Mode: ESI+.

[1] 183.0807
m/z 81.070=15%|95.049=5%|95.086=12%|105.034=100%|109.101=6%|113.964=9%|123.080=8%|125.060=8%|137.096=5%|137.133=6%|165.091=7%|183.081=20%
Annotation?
[M+H]+ of C13H10O: Benzophenone, O=C(c1ccccc1)c1ccccc1. Likely class: Benzene and substituted derivatives. Retention time: 578 s.
Ranked candidates for C13H10O [M+H]+: Benzophenone, O=C(c1ccccc1)c1ccccc1 0.92 | not listed 0.08
Assigned peaks: 95.049 = C6H7O+ loss of C7H4 | 105.034 = C7H5O+ benzoyl | 183.081 = precursor

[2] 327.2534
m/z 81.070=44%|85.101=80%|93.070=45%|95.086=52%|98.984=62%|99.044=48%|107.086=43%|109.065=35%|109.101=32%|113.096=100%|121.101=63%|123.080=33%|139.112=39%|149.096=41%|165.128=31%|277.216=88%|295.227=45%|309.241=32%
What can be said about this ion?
Ion C19H35O4+, likely [M+H]+ of C19H34O4; structure open. Likely class: Fatty Acyls. Retention time: 579 s.
Assigned peaks: 81.070 = C6H9+ | 85.101 = C6H13+ | 93.070 = C7H9+ | 95.086 = C7H11+ | 99.044 = C5H7O2+ | 107.086 = C8H11+ | 109.065 = C7H9O+ | 109.101 = C8H13+ | 113.096 = C7H13O+ | 139.112 = C9H15O+ loss of C10H20O3 | 165.128 = C11H17O+ loss of C8H18O3 | 277.216 = C18H29O2+ loss of CH6O2 | 295.227 = C18H31O3+ loss of CH4O

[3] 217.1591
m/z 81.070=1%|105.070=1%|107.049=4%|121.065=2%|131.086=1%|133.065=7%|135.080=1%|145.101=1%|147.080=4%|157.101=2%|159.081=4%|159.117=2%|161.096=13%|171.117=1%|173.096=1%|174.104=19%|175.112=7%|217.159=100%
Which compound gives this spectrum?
Ion formula C15H21O+; adduct and structure open. Retention time: 578 s.
Assigned peaks: 81.070 = C6H9+ loss of C9H12O | 105.070 = C8H9+ loss of C7H12O | 107.049 = C7H7O+ loss of C8H14 | 121.065 = C8H9O+ loss of C7H12 | 131.086 = C10H11+ loss of C5H10O | 133.065 = C9H9O+ loss of C6H12 | 145.101 = C11H13+ loss of C4H8O | 147.080 = C10H11O+ loss of C5H10 | 157.101 = C12H13+ loss of C3H8O | 159.081 = C11H11O+ loss of C4H10 | 159.117 = C12H15+ loss of C3H6O | 161.096 = C11H13O+ loss of C4H8 | 171.117 = C13H15+ loss of C2H6O | 173.096 = C12H13O+ loss of C3H8 | 174.104 = C12H14O+• | 175.112 = C12H15O+ loss of C3H6 | 217.159 = precursor

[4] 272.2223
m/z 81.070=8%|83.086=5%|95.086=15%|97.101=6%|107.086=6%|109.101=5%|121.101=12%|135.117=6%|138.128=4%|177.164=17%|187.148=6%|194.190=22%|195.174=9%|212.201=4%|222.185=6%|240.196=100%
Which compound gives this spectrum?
Ion formula C15H30NO3+; adduct and structure open. Retention time: 579 s.
Assigned peaks: 81.070 = C6H9+ loss of C9H21NO3 | 83.086 = C6H11+ loss of C9H19NO3 | 95.086 = C7H11+ loss of C8H19NO3 | 97.101 = C7H13+ loss of C8H17NO3 | 107.086 = C8H11+ loss of C7H19NO3 | 109.101 = C8H13+ loss of C7H17NO3 | 135.117 = C10H15+ loss of C5H15NO3 | 138.128 = C9H16N+ loss of C6H14O3 | 177.164 = C13H21+ loss of C2H9NO3 | 187.148 = C14H19+ loss of CH11NO3 | 194.190 = C13H24N+ loss of C2H6O3 | 195.174 = C13H23O+ loss of C2H7NO2 | 212.201 = C13H26NO+ loss of C2H4O2 | 222.185 = C14H24NO+ loss of CH6O2 | 240.196 = C14H26NO2+ loss of CH4O

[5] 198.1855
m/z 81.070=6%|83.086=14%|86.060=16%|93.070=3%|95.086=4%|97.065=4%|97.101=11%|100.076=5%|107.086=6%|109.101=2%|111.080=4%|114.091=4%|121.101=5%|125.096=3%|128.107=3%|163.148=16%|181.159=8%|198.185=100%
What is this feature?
Ion formula C12H24NO+; adduct and structure open. Retention time: 581 s.
Assigned peaks: 81.070 = C6H9+ loss of C6H15NO | 83.086 = C6H11+ loss of C6H13NO | 86.060 = C4H8NO+ loss of C8H16 | 93.070 = C7H9+ loss of C5H15NO | 95.086 = C7H11+ loss of C5H13NO | 97.065 = C6H9O+ loss of C6H15N | 97.101 = C7H13+ loss of C5H11NO | 100.076 = C5H10NO+ loss of C7H14 | 107.086 = C8H11+ loss of C4H13NO | 109.101 = C8H13+ loss of C4H11NO | 111.080 = C7H11O+ loss of C5H13N | 114.091 = C6H12NO+ loss of C6H12 | 125.096 = C8H13O+ loss of C4H11N | 128.107 = C7H14NO+ loss of C5H10 | 163.148 = C12H19+ loss of H2O + NH3 | 181.159 = C12H21O+ loss of NH3 | 198.185 = precursor

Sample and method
Source given for the study: environmental samples
Mass spectrometer: Q Exactive
Preparation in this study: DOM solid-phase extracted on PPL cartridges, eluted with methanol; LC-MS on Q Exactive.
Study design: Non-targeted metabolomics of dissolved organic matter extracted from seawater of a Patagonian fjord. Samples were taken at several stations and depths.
Sample metadata: extract: PPL solid-phase extraction, methanol; setting: water depth 12 m; material: seawater dissolved organic matter (PPL extract)
Study: DOM - Patagonia Fjord
